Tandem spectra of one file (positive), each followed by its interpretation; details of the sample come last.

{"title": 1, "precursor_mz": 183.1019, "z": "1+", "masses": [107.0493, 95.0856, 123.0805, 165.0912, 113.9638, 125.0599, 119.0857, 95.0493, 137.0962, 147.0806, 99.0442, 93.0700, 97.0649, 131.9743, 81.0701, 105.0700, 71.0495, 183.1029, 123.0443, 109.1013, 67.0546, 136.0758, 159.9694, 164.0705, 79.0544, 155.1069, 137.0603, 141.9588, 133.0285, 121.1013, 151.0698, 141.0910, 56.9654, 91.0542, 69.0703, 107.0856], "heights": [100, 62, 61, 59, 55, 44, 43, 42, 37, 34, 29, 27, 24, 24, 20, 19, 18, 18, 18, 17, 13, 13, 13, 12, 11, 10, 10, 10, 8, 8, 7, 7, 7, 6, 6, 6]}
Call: Assigned ions: 165.0912 C10H13O2+, 123.0805 C8H11O+, 107.0493 C7H7O+, 95.0856 C7H11+. The ion is C10H15O3+. tR 2.2 min.

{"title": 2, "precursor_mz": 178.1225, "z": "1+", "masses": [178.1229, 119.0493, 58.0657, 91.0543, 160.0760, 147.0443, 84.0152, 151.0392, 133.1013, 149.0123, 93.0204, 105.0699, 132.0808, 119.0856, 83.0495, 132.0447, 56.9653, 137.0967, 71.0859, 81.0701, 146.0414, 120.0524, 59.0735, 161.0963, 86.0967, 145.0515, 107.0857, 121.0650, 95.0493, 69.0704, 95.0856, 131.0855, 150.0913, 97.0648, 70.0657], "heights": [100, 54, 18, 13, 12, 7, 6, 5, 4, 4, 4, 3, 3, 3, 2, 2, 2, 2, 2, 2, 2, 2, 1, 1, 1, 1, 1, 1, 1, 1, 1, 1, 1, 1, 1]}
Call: Fragment formulas: 133.1013 C10H13+, 119.0493 C8H7O+, 91.0543 C7H7+, 58.0657 C3H8N+. The ion is C11H16NO+. tR 1.8 min.
Chance of each structure for C11H16NO [M]+: (2-formylphenyl)methyl-trimethylazanium, C[N+](C)(C)Cc1ccccc1C=O: 0.16; trimethyl(phenacyl)azanium, C[N+](C)(C)CC(=O)c1ccccc1: 0.09; (3-formylphenyl)methyl-trimethylazanium, C[N+](C)(C)Cc1cccc(C=O)c1: 0.06; something else: 0.69

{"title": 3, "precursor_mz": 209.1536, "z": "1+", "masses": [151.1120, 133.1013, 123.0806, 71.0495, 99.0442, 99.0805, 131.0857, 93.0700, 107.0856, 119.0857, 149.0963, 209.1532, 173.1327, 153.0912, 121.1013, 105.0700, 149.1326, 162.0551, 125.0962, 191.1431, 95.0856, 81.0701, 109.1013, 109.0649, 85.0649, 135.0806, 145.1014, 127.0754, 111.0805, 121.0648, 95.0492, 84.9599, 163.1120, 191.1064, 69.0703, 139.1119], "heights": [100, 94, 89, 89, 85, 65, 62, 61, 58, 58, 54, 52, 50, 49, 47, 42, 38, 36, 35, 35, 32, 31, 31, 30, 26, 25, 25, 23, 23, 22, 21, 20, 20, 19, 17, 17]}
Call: Fragments: 151.1120 C10H15O+, 133.1013 C10H13+, 123.0806 C8H11O+. The ion is C13H21O2+. tR 2.1 min.

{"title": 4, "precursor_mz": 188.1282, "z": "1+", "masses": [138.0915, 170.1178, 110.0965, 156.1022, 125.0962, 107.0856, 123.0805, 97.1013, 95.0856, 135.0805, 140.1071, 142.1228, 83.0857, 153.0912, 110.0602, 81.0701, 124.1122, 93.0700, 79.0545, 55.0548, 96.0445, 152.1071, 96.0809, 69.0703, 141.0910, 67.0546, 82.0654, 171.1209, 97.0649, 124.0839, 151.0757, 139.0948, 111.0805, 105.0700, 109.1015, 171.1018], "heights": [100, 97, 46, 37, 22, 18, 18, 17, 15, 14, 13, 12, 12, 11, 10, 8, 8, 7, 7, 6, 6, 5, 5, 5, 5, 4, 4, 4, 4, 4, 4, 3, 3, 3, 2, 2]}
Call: Main product ions: 170.1178 C9H16NO2+, 138.0915 C8H12NO+. C9H18NO3+; most likely C9H17NO3 as [M+H]+. No structure assigned. tR 2.1 min.

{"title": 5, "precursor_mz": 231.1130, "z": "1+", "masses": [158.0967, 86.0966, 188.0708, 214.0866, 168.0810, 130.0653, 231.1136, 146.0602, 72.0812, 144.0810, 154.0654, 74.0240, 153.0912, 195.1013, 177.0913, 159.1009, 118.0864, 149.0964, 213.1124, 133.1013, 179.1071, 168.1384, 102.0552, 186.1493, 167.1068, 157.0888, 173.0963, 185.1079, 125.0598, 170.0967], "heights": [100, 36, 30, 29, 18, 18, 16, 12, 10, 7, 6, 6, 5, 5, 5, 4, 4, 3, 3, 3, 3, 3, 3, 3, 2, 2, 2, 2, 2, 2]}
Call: Neutral losses: H3N (ammonia) to 214.0866. Tentative: Tetrahydroharman-3-carboxylic acid (C13H14N2O2, [M+H]+), CC1NC(C(=O)O)Cc2c1[nH]c1ccccc21, or a close isomer. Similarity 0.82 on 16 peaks. tR 2.0 min.

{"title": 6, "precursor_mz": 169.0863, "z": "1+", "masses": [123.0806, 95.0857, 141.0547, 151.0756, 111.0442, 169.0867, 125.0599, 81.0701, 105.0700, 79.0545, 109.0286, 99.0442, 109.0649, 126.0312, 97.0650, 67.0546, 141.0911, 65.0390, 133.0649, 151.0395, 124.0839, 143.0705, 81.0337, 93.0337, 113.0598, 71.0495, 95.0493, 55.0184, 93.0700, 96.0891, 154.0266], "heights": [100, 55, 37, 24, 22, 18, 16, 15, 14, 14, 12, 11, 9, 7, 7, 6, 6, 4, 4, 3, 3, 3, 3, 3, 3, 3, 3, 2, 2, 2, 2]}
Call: Main product ions: 141.0547 C7H9O3+, 123.0806 C8H11O+, 95.0857 C7H11+. The ion is C9H13O3+. tR 1.8 min.

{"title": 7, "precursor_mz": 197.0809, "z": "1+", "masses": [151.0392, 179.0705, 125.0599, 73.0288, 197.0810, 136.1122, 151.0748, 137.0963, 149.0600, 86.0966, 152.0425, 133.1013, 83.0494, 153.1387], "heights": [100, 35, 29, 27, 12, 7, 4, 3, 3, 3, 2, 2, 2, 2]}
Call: Fragments: 179.0705 C10H11O3+, 151.0392 C8H7O3+, 125.0599 C7H9O2+, 73.0288 C3H5O2+. The ion is C10H13O4+. tR 1.8 min.

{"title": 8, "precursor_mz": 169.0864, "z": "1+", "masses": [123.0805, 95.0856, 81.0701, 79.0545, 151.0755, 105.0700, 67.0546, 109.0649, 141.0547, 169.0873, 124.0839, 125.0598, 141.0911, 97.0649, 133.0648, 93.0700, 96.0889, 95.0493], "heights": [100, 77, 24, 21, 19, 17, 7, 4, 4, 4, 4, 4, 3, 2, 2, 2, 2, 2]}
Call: Fragment formulas: 123.0805 C8H11O+, 95.0856 C7H11+, 81.0701 C6H9+, 79.0545 C6H7+. The ion is C9H13O3+. tR 2.0 min.

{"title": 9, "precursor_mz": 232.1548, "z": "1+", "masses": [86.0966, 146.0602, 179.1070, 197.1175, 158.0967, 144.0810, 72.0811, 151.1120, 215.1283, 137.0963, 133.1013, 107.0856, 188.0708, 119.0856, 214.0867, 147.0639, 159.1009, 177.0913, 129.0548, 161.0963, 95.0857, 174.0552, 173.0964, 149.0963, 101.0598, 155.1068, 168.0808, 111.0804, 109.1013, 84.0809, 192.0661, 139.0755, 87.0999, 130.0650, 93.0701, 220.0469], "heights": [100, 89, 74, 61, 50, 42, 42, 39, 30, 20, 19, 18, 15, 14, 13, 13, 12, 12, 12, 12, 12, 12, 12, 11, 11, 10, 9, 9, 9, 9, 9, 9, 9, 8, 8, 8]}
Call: Main product ions: 215.1283 C11H19O4+, 197.1175 C11H17O3+, 179.1070 C11H15O2+, 151.1120 C10H15O+, 137.0963 C9H13O+, 133.1013 C10H13+. The ion is C11H22NO4+. tR 2.0 min.

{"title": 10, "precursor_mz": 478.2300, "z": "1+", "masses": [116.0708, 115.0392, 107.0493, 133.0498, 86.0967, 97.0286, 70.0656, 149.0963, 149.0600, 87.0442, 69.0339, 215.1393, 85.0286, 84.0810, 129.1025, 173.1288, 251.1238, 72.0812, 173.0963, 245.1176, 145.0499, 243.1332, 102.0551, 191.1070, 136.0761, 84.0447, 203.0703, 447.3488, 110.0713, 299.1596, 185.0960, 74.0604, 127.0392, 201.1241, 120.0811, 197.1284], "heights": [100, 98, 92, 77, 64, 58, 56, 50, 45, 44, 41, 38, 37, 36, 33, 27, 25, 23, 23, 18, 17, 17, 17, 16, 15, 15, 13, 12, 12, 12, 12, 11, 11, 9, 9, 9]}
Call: The ion is C21H36NO11+. Class: Fatty Acyls. tR 1.9 min.

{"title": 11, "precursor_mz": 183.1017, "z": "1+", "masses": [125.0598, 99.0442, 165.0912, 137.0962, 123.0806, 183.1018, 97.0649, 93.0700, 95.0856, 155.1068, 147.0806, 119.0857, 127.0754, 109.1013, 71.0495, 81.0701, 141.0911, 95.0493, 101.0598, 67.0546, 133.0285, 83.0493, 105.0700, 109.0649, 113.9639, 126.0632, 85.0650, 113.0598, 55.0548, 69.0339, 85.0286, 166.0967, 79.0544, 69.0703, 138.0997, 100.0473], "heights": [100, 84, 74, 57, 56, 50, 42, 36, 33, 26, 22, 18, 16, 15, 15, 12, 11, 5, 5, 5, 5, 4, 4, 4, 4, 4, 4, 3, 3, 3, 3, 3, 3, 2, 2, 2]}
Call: Fragment formulas: 165.0912 C10H13O2+, 137.0962 C9H13O+, 125.0598 C7H9O2+, 123.0806 C8H11O+, 99.0442 C5H7O2+, 97.0649 C6H9O+. The ion is C10H15O3+. tR 1.6 min.

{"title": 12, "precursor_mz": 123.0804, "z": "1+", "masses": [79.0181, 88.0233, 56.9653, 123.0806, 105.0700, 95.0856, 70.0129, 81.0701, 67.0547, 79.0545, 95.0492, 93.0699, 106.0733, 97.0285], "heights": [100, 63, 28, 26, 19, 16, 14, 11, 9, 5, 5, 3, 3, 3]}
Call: Peaks explained: 105.0700 C8H9+, 95.0856 C7H11+, 81.0701 C6H9+, 79.0545 C6H7+, 79.0181 C5H3O+, 67.0547 C5H7+. C8H11O+; most likely C8H10O as [M+H]+. No structure assigned. tR 1.5 min.

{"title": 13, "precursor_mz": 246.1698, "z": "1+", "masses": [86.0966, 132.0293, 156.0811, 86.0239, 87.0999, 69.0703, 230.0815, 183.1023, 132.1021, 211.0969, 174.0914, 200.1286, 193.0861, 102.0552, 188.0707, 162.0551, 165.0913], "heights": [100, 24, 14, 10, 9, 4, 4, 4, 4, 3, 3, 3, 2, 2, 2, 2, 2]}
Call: Assigned ions: 132.0293 C4H6NO4+, 86.0966 C5H12N+, 86.0239 C3H4NO2+. The ion is C12H24NO4+. tR 1.6 min.

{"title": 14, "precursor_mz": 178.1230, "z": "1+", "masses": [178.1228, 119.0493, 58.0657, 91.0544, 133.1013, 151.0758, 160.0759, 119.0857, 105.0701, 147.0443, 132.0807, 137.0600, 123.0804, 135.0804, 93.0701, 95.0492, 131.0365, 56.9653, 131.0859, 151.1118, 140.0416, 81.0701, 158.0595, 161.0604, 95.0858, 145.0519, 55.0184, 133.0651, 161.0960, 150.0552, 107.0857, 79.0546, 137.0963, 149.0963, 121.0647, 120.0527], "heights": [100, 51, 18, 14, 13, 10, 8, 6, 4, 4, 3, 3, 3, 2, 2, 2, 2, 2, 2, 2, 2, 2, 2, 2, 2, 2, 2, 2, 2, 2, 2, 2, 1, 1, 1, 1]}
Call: The ion is C11H16NO+. tR 2.0 min.
Chance of each structure for C11H16NO [M]+: (2-formylphenyl)methyl-trimethylazanium, C[N+](C)(C)Cc1ccccc1C=O: 0.16; trimethyl(phenacyl)azanium, C[N+](C)(C)CC(=O)c1ccccc1: 0.09; (3-formylphenyl)methyl-trimethylazanium, C[N+](C)(C)Cc1cccc(C=O)c1: 0.06; something else: 0.69

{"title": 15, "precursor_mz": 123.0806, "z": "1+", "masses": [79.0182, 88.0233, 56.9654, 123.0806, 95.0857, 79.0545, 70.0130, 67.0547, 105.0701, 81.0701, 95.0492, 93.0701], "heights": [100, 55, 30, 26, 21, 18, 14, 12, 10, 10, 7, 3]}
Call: Assigned ions: 95.0857 C7H11+, 79.0182 C5H3O+. C8H11O+; most likely C8H10O as [M+H]+. No structure assigned. tR 2.0 min.

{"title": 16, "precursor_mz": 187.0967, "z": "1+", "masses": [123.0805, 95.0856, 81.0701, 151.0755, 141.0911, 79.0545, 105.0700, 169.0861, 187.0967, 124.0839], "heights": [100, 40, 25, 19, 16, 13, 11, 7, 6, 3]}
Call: Fragments: 123.0805 C8H11O+, 95.0856 C7H11+, 81.0701 C6H9+. The ion is C9H15O4+. tR 2.0 min.

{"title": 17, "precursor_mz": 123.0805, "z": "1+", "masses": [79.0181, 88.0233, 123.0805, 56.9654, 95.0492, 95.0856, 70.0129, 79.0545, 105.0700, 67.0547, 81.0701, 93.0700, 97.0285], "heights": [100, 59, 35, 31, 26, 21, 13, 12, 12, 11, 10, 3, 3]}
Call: Fragment formulas: 95.0856 C7H11+, 95.0492 C6H7O+, 79.0181 C5H3O+. C8H11O+; most likely C8H10O as [M+H]+. No structure assigned. tR 1.8 min.

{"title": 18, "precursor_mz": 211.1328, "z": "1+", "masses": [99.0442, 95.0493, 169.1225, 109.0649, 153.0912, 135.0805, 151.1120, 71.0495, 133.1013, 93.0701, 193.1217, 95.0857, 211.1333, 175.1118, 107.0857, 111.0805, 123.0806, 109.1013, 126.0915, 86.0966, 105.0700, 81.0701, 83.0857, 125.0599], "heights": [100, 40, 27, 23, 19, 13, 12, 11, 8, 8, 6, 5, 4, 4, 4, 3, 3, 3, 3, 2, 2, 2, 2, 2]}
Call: Fragment formulas: 169.1225 C10H17O2+, 99.0442 C5H7O2+, 95.0493 C6H7O+. The ion is C12H19O3+. tR 1.9 min.

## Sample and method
Organism: Homo sapiens
Acquired on: Q Exactive
Clinical group: healthy
Method: C18 positive ESI, Q Exactive
Extract: ethanol-water (9:1)
Material: feces
Title: Amerindians UrbanizationGradient
